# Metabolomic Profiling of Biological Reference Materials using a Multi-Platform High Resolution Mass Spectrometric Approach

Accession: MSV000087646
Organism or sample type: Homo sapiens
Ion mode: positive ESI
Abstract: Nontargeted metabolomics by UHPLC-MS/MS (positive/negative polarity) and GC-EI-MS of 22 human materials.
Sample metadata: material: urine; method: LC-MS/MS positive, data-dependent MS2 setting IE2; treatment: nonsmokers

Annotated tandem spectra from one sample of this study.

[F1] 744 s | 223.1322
{"Mz": [67.0542, 81.0697, 93.0698, 95.0853, 107.0854, 109.1012, 121.1009, 123.1164, 135.0803, 135.1170, 149.0957, 149.1321, 153.0903, 163.0751, 163.1115, 163.1475, 167.1066, 177.1270, 177.1632, 187.1478, 205.1577, 223.1316], "ab": [26, 48, 32, 100, 71, 72, 70, 21, 28, 22, 25, 53, 31, 39, 24, 73, 21, 90, 39, 38, 67, 42], "annotation": ["C5H7+", "C6H9+", "C7H9+", "C7H11+", "C8H11+", "C8H13+", "C9H13+", "C9H15+", "C9H11O+", "C10H15+", "C10H13O+", "C11H17+", "C9H13O2+", "C10H11O2+", "C11H15O+", "", "C10H15O2+", "C12H17O+", "", "", "", "C13H19O3+ (precursor)"]}
Interpretation: Composition C13H19O3+; not identified further. Another ion of the same compound would help confirm this. Estimated probability 0.97.

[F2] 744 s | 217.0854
{"Mz": [95.0852, 107.0856, 115.0541, 128.0618, 129.0698, 133.0647, 143.0853, 157.1010, 161.0957, 161.1320, 171.0800, 171.1167, 175.1113, 189.0911, 189.1271, 199.1117, 217.0855], "ab": [1, 1, 1, 1, 1, 2, 9, 1, 1, 1, 37, 2, 3, 1, 2, 2, 100], "annotation": ["", "", "", "", "", "C9H9O+", "C11H11+", "", "", "", "C12H11O+", "", "", "", "", "", "C13H13O3+ (precursor)"]}
Interpretation: Composition C13H13O3+; not identified further. Estimated probability 1.00.

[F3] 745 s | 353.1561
{"Mz": [81.0698, 95.0850, 107.1394, 111.8817, 120.1397, 130.9474, 137.1320, 162.9998, 177.1243, 181.0100, 195.7775, 199.0209, 217.0315, 251.2301, 261.1446, 271.1677, 312.0842, 353.1558], "ab": [26, 4, 3, 3, 3, 3, 15, 10, 4, 5, 3, 66, 40, 3, 5, 4, 7, 100], "annotation": ["C6H9+", "C7H11+", "", "", "", "", "C10H17+", "C6H4NaO4+", "C10H18NaO+", "C6H6NaO5+", "", "C6H8NaO6+", "C6H10NaO7+", "", "", "", "", "C16H26NaO7+ (precursor)"]}
Interpretation: C16H26NaO7+; most likely C16H26O7 as [M+Na]+. No structure assigned. Estimated probability 0.96.
Chance of each structure for C16H26O7 [M+Na]+: CC1(C)C2CCC1(C)C(OC1OC(C(=O)O)C(O)C(O)C1O)C2: 13% | something else: 87%

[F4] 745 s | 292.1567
{"Mz": [57.0701, 58.9952, 69.0698, 77.0056, 81.0700, 83.0853, 86.9897, 94.0319, 105.0003, 122.0266, 135.1166, 142.1588, 143.1425, 153.1271, 157.1050, 200.1461, 229.1251, 246.1515, 247.1357, 274.1465, 275.1304, 292.1572], "ab": [3, 4, 20, 7, 4, 12, 7, 14, 34, 3, 7, 6, 10, 4, 3, 12, 30, 100, 19, 31, 76, 27], "annotation": ["", "", "C5H9+", "C2H5OS+", "C6H9+", "C6H11+", "C3H3OS+", "C2H8NOS+", "C3H5O2S+", "", "C10H15+", "C9H20N+", "C9H19O+", "", "", "C11H22NS+", "C12H21O2S+", "C12H24NO2S+", "C12H23O3S+", "C13H24NO3S+", "C13H23O4S+", "C13H26NO4S+ (precursor)"]}
Interpretation: C13H26NO4S+; most likely C13H25NO4S as [M+H]+. No structure assigned. Estimated probability 0.99.
Chance of each structure for C13H25NO4S [M+H]+: CCCCCCCCC(SCC(N)C(=O)O)C(=O)O (in silico): 11% | something else: 89%

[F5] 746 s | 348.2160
{"Mz": [60.0809, 85.0282, 144.1015, 159.1165, 205.1218, 289.1427, 348.2164], "ab": [15, 81, 3, 36, 11, 19, 100], "annotation": ["C3H10N+", "C4H5O2+", "", "C12H15+", "C13H17O2+", "C17H21O4+", "C20H30NO4+ (precursor)"]}
Interpretation: Composition C20H30NO4+; not identified further. Likely class: Fatty Acyls. Estimated probability 1.00.

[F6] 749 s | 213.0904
{"Mz": [69.0698, 88.0755, 91.0539, 95.0852, 97.1009, 121.0647, 133.1012, 135.1166, 148.9680, 152.0615, 153.0697, 165.0693, 166.0775, 177.1273, 179.0848, 180.0566, 181.0642, 185.1026, 195.1371, 198.0672, 211.0564, 213.0906], "ab": [1, 1, 2, 1, 1, 1, 1, 2, 1, 1, 6, 2, 6, 1, 1, 1, 12, 2, 1, 2, 1, 100], "annotation": ["", "", "C7H7+", "", "", "C8H9O+", "", "", "", "", "C12H9+", "C13H9+", "C13H10+•", "", "", "", "C13H9O+", "", "", "C13H10O2+•", "", "C14H13O2+ (precursor)"]}
Interpretation: Composition C14H13O2+; not identified further. Estimated probability 1.00.

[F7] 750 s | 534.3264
{"Mz": [62.0602, 85.0518, 92.0811, 112.8972, 141.0176, 228.1960, 240.1929, 261.2212, 279.2316, 322.2736, 322.3120, 323.2587, 340.2841, 354.2948, 358.2046, 358.2943, 516.3147], "ab": [44, 3, 6, 3, 5, 5, 5, 4, 5, 100, 4, 7, 51, 4, 4, 32, 5], "annotation": ["C2H8NO+", "", "", "", "C6H5O4+", "C13H26NO2+", "", "", "C18H31O2+", "C20H36NO2+", "", "C20H35O3+", "C20H38NO3+", "", "", "C20H40NO4+", "C26H46NO9+"]}
Interpretation: C26H48NO10+; most likely C26H47NO10 as [M+H]+. No structure assigned. Estimated probability 0.75.

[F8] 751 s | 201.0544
{"Mz": [53.0427, 53.9798, 57.0701, 105.0698, 109.1015, 114.1278, 115.0541, 117.0698, 119.0847, 127.1115, 131.0853, 143.0490, 145.0632, 145.1007, 155.0859, 159.0437, 159.1162, 160.1326, 171.0438, 173.0595, 173.1321, 201.0542], "ab": [1, 1, 3, 2, 1, 9, 16, 2, 1, 1, 2, 18, 2, 4, 2, 3, 3, 3, 14, 7, 2, 100], "annotation": ["", "", "", "", "", "", "C9H7+", "C9H9+", "", "", "", "C10H7O+", "", "", "", "C10H7O2+", "", "", "C11H7O2+", "C11H9O2+", "", "C12H9O3+ (precursor)"]}
Interpretation: Composition C12H9O3+; not identified further. Estimated probability 1.00.
Chance of each structure: Piperic Acid, O=C(O)C=CC=Cc1ccc2c(c1)OCO2 as [M+H-H2O]+: 30% | 4-(1,3-benzodioxol-5-ylmethylidene)cyclobut-2-en-1-one, O=C1C=CC1=Cc1ccc2c(c1)OCO2 as [M+H]+: 6% | something else: 64%

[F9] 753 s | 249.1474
{"Mz": [81.0697, 82.0320, 93.0696, 95.0854, 107.0489, 109.1015, 119.0852, 121.1010, 133.1011, 147.1170, 149.0953, 175.1474, 189.0893, 189.1635, 203.1426, 207.1014, 213.1267, 221.1538, 231.1006, 231.1379, 231.1739, 249.1466], "ab": [20, 8, 12, 16, 8, 15, 9, 8, 22, 12, 9, 9, 10, 19, 14, 27, 8, 10, 13, 18, 24, 100], "annotation": ["C6H9+", "", "C7H9+", "C7H11+", "C7H7O+", "C8H13+", "C9H11+", "C9H13+", "C10H13+", "C11H15+", "C10H13O+", "C13H19+", "", "", "C14H19O+", "C12H15O3+", "C15H17O+", "C14H21O2+", "", "C15H19O2+", "", "C15H21O3+ (precursor)"]}
Interpretation: Composition C15H21O3+; not identified further. Likely class: Prenol lipids. Estimated probability 1.00.
Chance of each structure for C15H20O3 [M+H]+: Atractylenolide III, C=C1CCCC2(C)CC3(O)OC(=O)C(C)=C3CC12: 7% | Coriolopsin A, CC1CCC2C(=O)OC(=O)C2=C2CC(C)(C)CC21: 3% | something else: 90%

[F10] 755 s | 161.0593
{"Mz": [55.0181, 67.9279, 69.0335, 79.0540, 83.0125, 91.0540, 92.0789, 103.0541, 105.0698, 115.0540, 115.1309, 119.0685, 119.0852, 119.9569, 133.0647, 133.1012, 137.9869, 143.0855, 161.0594], "ab": [6, 2, 3, 9, 2, 9, 2, 5, 49, 6, 6, 3, 13, 3, 14, 11, 2, 4, 100], "annotation": ["C3H3O+", "", "C4H5O+", "C6H7+", "C4H3O2+", "C7H7+", "", "C8H7+", "C8H9+", "C9H7+", "", "", "", "", "C9H9O+", "", "", "", "C10H9O2+ (precursor)"]}
Interpretation: Composition C10H9O2+; not identified further. Estimated probability 1.00.

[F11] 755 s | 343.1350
{"Mz": [167.1037, 181.0105, 199.0210, 343.1337], "ab": [12, 19, 100, 13], "annotation": ["C8H16NaO2+", "C6H6NaO5+", "C6H8NaO6+", "C14H24NaO8+ (precursor)"]}
Interpretation: C14H24NaO8+; most likely C14H24O8 as [M+Na]+. No structure assigned. Likely class: Organooxygen compounds. Estimated probability 0.99.
Chance of each structure for C14H24O8 [M+Na]+: Valproic acid acyl-glucuronide, CCCC(CCC)C(=O)OC1OC(C(=O)O)C(O)C(O)C1O: 16% | Octanoylglucuronide, CCCCCCCC(=O)OC1OC(C(=O)O)C(O)C(O)C1O: 4% | CCCCC(CC)C(=O)OC1OC(C(=O)O)C(O)C(O)C1O: 4% | something else: 76%

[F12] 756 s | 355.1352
{"Mz": [81.0698, 93.0696, 105.0695, 107.0853, 121.1007, 133.1009, 135.1175, 145.1011, 147.1166, 159.1170, 161.1323, 179.1042, 181.0107, 181.1224, 199.0211, 205.0466, 213.1628, 245.1525, 247.1682, 261.1841, 275.1453, 355.1400], "ab": [18, 11, 6, 5, 4, 8, 5, 6, 6, 8, 8, 37, 17, 4, 100, 10, 7, 5, 7, 5, 13, 19], "annotation": ["C6H9+", "C7H9+", "C8H9+", "C8H11+", "C9H13+", "C10H13+", "C10H15+", "C11H13+", "C11H15+", "C12H15+", "C12H17+", "C9H16NaO2+", "C6H6NaO5+", "C11H17O2+", "C6H8NaO6+", "C9H10NaO4+", "", "", "", "", "", "C15H24NaO8+ (precursor)"]}
Interpretation: C15H24NaO8+; most likely C15H24O8 as [M+Na]+. No structure assigned. Estimated probability 0.97.

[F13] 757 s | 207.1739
{"Mz": [55.0545, 67.0542, 81.0699, 83.0852, 91.0539, 93.0697, 95.0852, 107.0852, 109.1010, 119.0853, 121.1010, 123.1165, 133.1009, 137.0961, 147.0804, 147.1163, 153.0540, 161.0954, 161.1323, 189.1272, 189.1633, 207.1739], "ab": [7, 5, 12, 5, 5, 6, 14, 8, 12, 11, 6, 6, 16, 7, 5, 14, 8, 6, 10, 5, 51, 100], "annotation": ["C4H7+", "C5H7+", "C6H9+", "C6H11+", "C7H7+", "C7H9+", "C7H11+", "C8H11+", "C8H13+", "C9H11+", "C9H13+", "C9H15+", "C10H13+", "C9H13O+", "", "C11H15+", "", "", "C12H17+", "", "C14H21+", "C14H23O+ (precursor)"]}
Interpretation: Composition C14H23O+; not identified further. Estimated probability 1.00.

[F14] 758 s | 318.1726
{"Mz": [69.0699, 77.0055, 79.0013, 81.0700, 88.0392, 94.0318, 95.0855, 96.0278, 119.0854, 127.0208, 135.1168, 137.1324, 145.0317, 161.1322, 169.1043, 171.1199, 179.1431, 183.1192, 211.1150, 229.1252, 301.1461, 318.1706], "ab": [34, 11, 36, 23, 66, 16, 40, 51, 15, 23, 13, 29, 37, 40, 90, 13, 27, 16, 39, 100, 15, 24], "annotation": ["C5H9+", "C2H5OS+", "", "C6H9+", "C3H6NO2+", "C2H8NOS+", "C7H11+", "", "C9H11+", "C6H7OS+", "C10H15+", "C10H17+", "C6H9O2S+", "C12H17+", "C10H17S+", "C10H19S+", "C12H19O+", "C11H19S+", "C12H19OS+", "C12H21O2S+", "C15H25O4S+", "C15H28NO4S+ (precursor)"]}
Interpretation: C15H28NO4S+; most likely C15H27NO4S as [M+H]+. No structure assigned. Estimated probability 0.74.
Chance of each structure for C15H27NO4S [M+H]+: CCCCCCC=CCC(CC(=O)O)SCC(N)C(=O)O (in silico): 5% | CCCCCCCC1CC(SCC(N)C(=O)O)CC(=O)O1 (in silico): 5% | something else: 90%

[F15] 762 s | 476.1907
{"Mz": [68.0912, 69.0699, 84.0807, 86.0961, 112.0755, 131.0331, 131.1473, 163.1475, 164.1069, 169.0645, 173.0598, 187.0748, 197.0587, 215.0697, 278.2672, 300.1587, 300.1927, 359.0226, 476.1894], "ab": [2, 9, 10, 17, 100, 3, 2, 4, 19, 8, 4, 11, 5, 67, 3, 88, 3, 3, 31], "annotation": ["", "C5H9+", "C5H10N+", "C5H12N+", "C6H10NO+", "", "", "", "C10H14NO+", "C12H9O+", "", "C12H11O2+", "C13H9O2+", "C13H11O3+", "", "C18H22NO3+", "", "", "C24H30NO9+ (precursor)"]}
Interpretation: Ion formula probably C24H30NO9+. Estimated probability 0.85.

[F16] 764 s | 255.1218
{"Mz": [69.0700, 73.0283, 81.0699, 83.0854, 85.0283, 93.0698, 133.1009, 135.0804, 145.1011, 153.1267, 159.1167, 161.1319, 171.1375, 173.1322, 177.0909, 191.1052, 195.1012, 237.1102], "ab": [4, 4, 3, 2, 100, 3, 3, 3, 3, 7, 4, 4, 4, 3, 5, 3, 48, 7], "annotation": ["C5H9+", "", "", "", "C4H5O2+", "", "", "", "", "C10H17O+", "", "", "C10H19O2+", "", "C11H13O2+", "", "C11H15O3+", ""]}
Interpretation: Ion formula probably C13H19O5+. Estimated probability 0.66.

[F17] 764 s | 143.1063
{"Mz": [53.9869, 55.0545, 60.9581, 69.0334, 69.0700, 73.0647, 79.0178, 83.0854, 87.0915, 88.0230, 97.0075, 97.0279, 97.1011, 99.1058, 102.0215, 118.9672, 119.0192, 120.0233, 125.0231, 128.0619, 143.1073], "ab": [5, 84, 8, 9, 15, 11, 9, 14, 7, 14, 17, 8, 100, 6, 8, 7, 7, 78, 23, 20, 13], "annotation": ["", "C4H7+", "", "C4H5O+", "C5H9+", "C4H9O+", "", "C6H11+", "", "", "", "", "C7H13+", "", "", "", "", "", "", "", "C8H15O2+ (precursor)"]}
Interpretation: C8H15O2+; most likely C8H14O2 as [M+H]+. No structure assigned. Likely class: Lactones. Estimated probability 0.92.
Chance of each structure for C8H14O2 [M+H]+: CCCC1CCCC(=O)O1: 16% | Cyclohexylacetic acid, O=C(O)CC1CCCCC1: 11% | gamma-Octanolactone, CCCCC1CCC(=O)O1: 5% | 4,7-dimethyloxepan-2-one, CC1CCC(C)OC(=O)C1: 5% | something else: 63%

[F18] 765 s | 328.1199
{"Mz": [57.0701, 60.0445, 84.0441, 88.0392, 109.1015, 110.1045, 122.0265, 130.0497, 141.0002, 162.0217, 167.0158, 184.0418, 197.0627, 213.0210, 223.0780, 230.0478, 251.0735, 268.0991, 269.0826, 272.0582, 286.1104, 328.1194], "ab": [17, 29, 8, 16, 8, 5, 11, 100, 19, 81, 30, 6, 95, 16, 40, 48, 12, 5, 10, 49, 36, 10], "annotation": ["C4H9+", "C2H6NO+", "C4H6NO+", "C3H6NO2+", "C8H13+", "", "C3H8NO2S+", "C5H8NO3+", "C6H5O2S+", "C5H8NO3S+", "C8H7O2S+", "C8H10NO2S+", "C10H13O2S+", "C9H9O4S+", "C12H15O2S+", "C9H12NO4S+", "C13H15O3S+", "C13H18NO3S+", "", "C11H14NO5S+", "C13H20NO4S+", "C15H22NO5S+ (precursor)"]}
Interpretation: C15H22NO5S+; most likely C15H21NO5S as [M+H]+. No structure assigned. Likely class: Carboxylic acids and derivatives. Estimated probability 0.97.
Chance of each structure for C15H21NO5S [M+H]+: CC(=O)NC(CSc1cc(O)c(C(C)(C)C)cc1O)C(=O)O (in silico): 9% | CC(=O)NC(CSc1c(O)ccc(O)c1C(C)(C)C)C(=O)O (in silico): 3% | something else: 88%

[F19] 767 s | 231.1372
{"Mz": [81.0697, 93.0696, 109.0646, 119.0852, 121.0646, 123.0800, 133.1011, 135.0801, 147.1174, 149.0597, 153.1264, 170.1530, 171.1157, 175.0755, 185.0959, 185.1314, 187.1483, 189.1274, 203.1427, 213.0927, 213.1268, 231.1376], "ab": [9, 5, 19, 5, 13, 6, 5, 8, 7, 15, 4, 4, 4, 20, 5, 6, 4, 6, 20, 5, 22, 100], "annotation": ["C6H9+", "C7H9+", "C7H9O+", "C9H11+", "C8H9O+", "C8H11O+", "C10H13+", "C9H11O+", "C11H15+", "C9H9O2+", "", "", "C13H15+", "C11H11O2+", "C13H13O+", "C14H17+", "C14H19+", "C13H17O+", "C14H19O+", "", "C15H17O+", "C15H19O2+ (precursor)"]}
Interpretation: Composition C15H19O2+; not identified further. Estimated probability 0.99.

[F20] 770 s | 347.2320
{"Mz": [61.0398, 81.0696, 97.0650, 105.0701, 107.0853, 119.0852, 131.0855, 151.1116, 157.1013, 159.1173, 187.1485, 203.1444, 251.1787, 269.1602, 269.1895, 286.2176, 287.1999, 287.2303, 311.2106, 312.1961, 329.2201, 347.2320], "ab": [13, 2, 3, 3, 3, 2, 4, 5, 3, 1, 1, 1, 12, 2, 46, 1, 33, 3, 5, 3, 7, 100], "annotation": ["", "C6H9+", "C6H9O+", "C8H9+", "C8H11+", "", "C10H11+", "C10H15O+", "C12H13+", "", "", "", "C19H23+", "", "C19H25O+", "", "C19H27O2+", "", "C20H27N2O+", "C20H26NO2+", "", "C20H31N2O3+ (precursor)"]}
Interpretation: C20H31N2O3+; most likely C20H30N2O3 as [M+H]+. No structure assigned. Likely class: Steroids and steroid derivatives. Estimated probability 0.91.
Chance of each structure for C20H30N2O3 [M+H]+: CC12CC(O)C3C(CCC4=CC(NC(N)=O)CCC43C)C1CCC2=O: 15% | something else: 85%

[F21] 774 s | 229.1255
{"Mz": [85.0104, 87.0261, 99.0261, 127.0210, 135.1166, 145.0315, 147.1164, 169.1042, 183.1199, 211.1146, 229.1249], "ab": [9, 3, 3, 17, 3, 15, 3, 100, 16, 13, 82], "annotation": ["C4H5S+", "", "", "C6H7OS+", "", "C6H9O2S+", "", "C10H17S+", "C11H19S+", "C12H19OS+", "C12H21O2S+ (precursor)"]}
Interpretation: Composition C12H21O2S+; not identified further. Estimated probability 1.00.

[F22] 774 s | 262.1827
{"Mz": [60.9836, 61.0108, 69.0698, 83.0853, 93.0703, 95.0853, 97.0647, 107.0853, 111.0798, 149.1322, 157.1044, 167.1425, 185.1527, 190.1012, 245.1564, 262.1827], "ab": [4, 17, 5, 10, 4, 7, 6, 6, 6, 57, 6, 66, 18, 4, 100, 7], "annotation": ["", "C2H5S+", "C5H9+", "C6H11+", "C7H9+", "C7H11+", "C6H9O+", "C8H11+", "C7H11O+", "C11H17+", "C9H17S+", "C11H19O+", "C11H21O2+", "", "C13H25O2S+", "C13H28NO2S+ (precursor)"]}
Interpretation: Ion formula probably C13H28NO2S+. Estimated probability 0.66.

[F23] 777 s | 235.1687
{"Mz": [81.0697, 93.0696, 95.0853, 107.0852, 119.0852, 121.0644, 121.1011, 133.1010, 135.1165, 147.1165, 149.1324, 163.1115, 173.1324, 175.1117, 175.1479, 179.1068, 189.1275, 189.1634, 193.1583, 199.1473, 217.1583, 235.1686], "ab": [5, 5, 7, 6, 11, 5, 9, 15, 12, 7, 11, 11, 12, 16, 19, 5, 5, 28, 5, 7, 49, 100], "annotation": ["C6H9+", "C7H9+", "C7H11+", "C8H11+", "C9H11+", "C8H9O+", "C9H13+", "C10H13+", "C10H15+", "C11H15+", "C11H17+", "C11H15O+", "C13H17+", "C12H15O+", "C13H19+", "C11H15O2+", "C13H17O+", "C14H21+", "C13H21O+", "C15H19+", "C15H21O+", "C15H23O2+ (precursor)"]}
Interpretation: Composition C15H23O2+; not identified further. Estimated probability 1.00.

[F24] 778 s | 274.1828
{"Mz": [61.0109, 69.0699, 81.0698, 83.0854, 95.0855, 111.1166, 119.0854, 121.1009, 127.0208, 133.1009, 135.1167, 137.1322, 145.0316, 161.1323, 169.1042, 179.1430, 183.1199, 211.1149, 229.1253, 256.2144, 257.1562, 274.1839], "ab": [9, 26, 18, 6, 24, 9, 11, 6, 13, 6, 10, 30, 34, 33, 67, 14, 10, 41, 89, 10, 100, 9], "annotation": ["C2H5S+", "C5H9+", "C6H9+", "C6H11+", "C7H11+", "C8H15+", "C9H11+", "C9H13+", "C6H7OS+", "C10H13+", "C10H15+", "C10H17+", "C6H9O2S+", "C12H17+", "C10H17S+", "C12H19O+", "C11H19S+", "C12H19OS+", "C12H21O2S+", "", "C14H25O2S+", "C14H28NO2S+ (precursor)"]}
Interpretation: Composition C14H28NO2S+; not identified further. Estimated probability 0.93.

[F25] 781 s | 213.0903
{"Mz": [52.9483, 54.9720, 71.0491, 81.0701, 88.0755, 92.0811, 113.0959, 135.1169, 142.1468, 152.0618, 153.0697, 159.1172, 177.1272, 181.0645, 185.1034, 193.1740, 198.0669, 213.0906], "ab": [1, 1, 1, 1, 4, 1, 2, 1, 1, 1, 5, 1, 1, 13, 3, 1, 3, 100], "annotation": ["", "", "C4H7O+", "C6H9+", "", "", "", "", "", "", "C12H9+", "", "", "C13H9O+", "", "", "C13H10O2+•", "C14H13O2+ (precursor)"]}
Interpretation: Composition C14H13O2+; not identified further. Estimated probability 0.98.
